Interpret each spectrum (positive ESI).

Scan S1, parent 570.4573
low abundance [up to 8%]	87.0447 [C4H7O2+]	97.1018 [C7H13+]	117.0911 [C6H13O2+]	271.2634 [C17H35O2+]	283.1756 [C12H27O7+]	315.2906	371.2274 [C16H35O9+]	553.4315 [C29H61O9+ (loss of NH3)]
less abundant [8 to 33%]	85.1018 [C6H13+]	177.1123 [C8H17O4+]
abundant [over 33%]	89.0602 [C4H9O2+]	133.0860 [C6H13O3+]
Interpretation: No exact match. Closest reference: Polidocanol, CCCCCCCCCCCCOCCOCCOCCOCCOCCOCCOCCOCCOCCO ([M+NH4]+ 600.4681), shifted by -30.0106 (-CH2O). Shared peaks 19, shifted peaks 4. That gives C29H60O9 ([M+NH4]+). Treat the relationship as a lead only. RT = 663 s

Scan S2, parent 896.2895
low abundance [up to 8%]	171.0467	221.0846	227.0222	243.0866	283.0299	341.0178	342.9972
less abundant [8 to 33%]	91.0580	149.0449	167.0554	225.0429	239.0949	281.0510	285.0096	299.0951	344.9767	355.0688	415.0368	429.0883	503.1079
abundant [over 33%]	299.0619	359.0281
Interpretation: Not annotated. RT = 659 s

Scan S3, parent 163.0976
low abundance [up to 8%]	121.0762 [C7H9N2+ (loss of CH2N2)]
less abundant [8 to 33%]	95.0609 [C5H7N2+ (loss of C3H4N2)]	97.0764 [C5H9N2+ (loss of C3H2N2)]	140.0818
abundant [over 33%]	81.0453 [C4H5N2+ (loss of C4H6N2)]	82.0531	122.0715 [C6H8N3+ (loss of C2H3N)]	123.0794 [C6H9N3+•]	136.0870 [C7H10N3+ (loss of HCN)]	163.0978 [C8H11N4+ (precursor)]
Interpretation: Composition C8H11N4+; not identified further. Estimated probability 1.00. RT = 677 s

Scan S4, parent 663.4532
low abundance [up to 8%]	663.4546 [C42H64O4P+ (precursor)]
less abundant [8 to 33%]	327.0777	607.3912 [C38H56O4P+ (loss of C4H8)]
abundant [over 33%]	383.1407 [C22H24O4P+]	439.2032 [C26H32O4P+]	495.2658 [C30H40O4P+]	551.3283 [C34H48O4P+]
Interpretation: C42H63O4P, seen as [M+H]+. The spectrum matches Tris(2,4-di-tert-butylphenyl)phosphate, CC(C)(C)c1ccc(OP(=O)(Oc2ccc(C(C)(C)C)cc2C(C)(C)C)Oc2ccc(C(C)(C)C)cc2C(C)(C)C)c(C(C)(C)C)c1 (MSI level 2). Compound class: Organic phosphoric acids and derivatives. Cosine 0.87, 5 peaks. RT = 732 s

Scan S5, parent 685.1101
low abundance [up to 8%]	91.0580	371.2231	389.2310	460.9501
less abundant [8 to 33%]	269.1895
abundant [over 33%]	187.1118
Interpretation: Unknown. RT = 678 s

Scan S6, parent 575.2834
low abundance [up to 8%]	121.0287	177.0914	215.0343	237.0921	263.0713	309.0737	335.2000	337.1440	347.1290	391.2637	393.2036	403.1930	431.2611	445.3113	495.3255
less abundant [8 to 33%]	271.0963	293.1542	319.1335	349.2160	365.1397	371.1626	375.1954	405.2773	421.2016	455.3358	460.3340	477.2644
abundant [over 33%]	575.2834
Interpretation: Not annotated. RT = 691 s

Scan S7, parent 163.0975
low abundance [up to 8%]	121.0761 [C7H9N2+ (loss of CH2N2)]	146.0712 [C8H8N3+ (loss of NH3)]
less abundant [8 to 33%]	81.0453 [C4H5N2+ (loss of C4H6N2)]	82.0531	95.0608 [C5H7N2+ (loss of C3H4N2)]	97.0766 [C5H9N2+ (loss of C3H2N2)]	123.0795 [C6H9N3+•]	140.0818
abundant [over 33%]	122.0715 [C6H8N3+ (loss of C2H3N)]	136.0870 [C7H10N3+ (loss of HCN)]	163.0976 [C8H11N4+ (precursor)]
Interpretation: Composition C8H11N4+; not identified further. Estimated probability 1.00. RT = 750 s

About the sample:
Source given for the study: environmental samples
MS platform: Q Exactive
Setting: reef
Depth (m): 10
Method: C18 reverse phase, Q Exactive
Extract: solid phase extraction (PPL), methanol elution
Material: seawater dissolved organic matter
Study: DOM samples from Aruba 2019
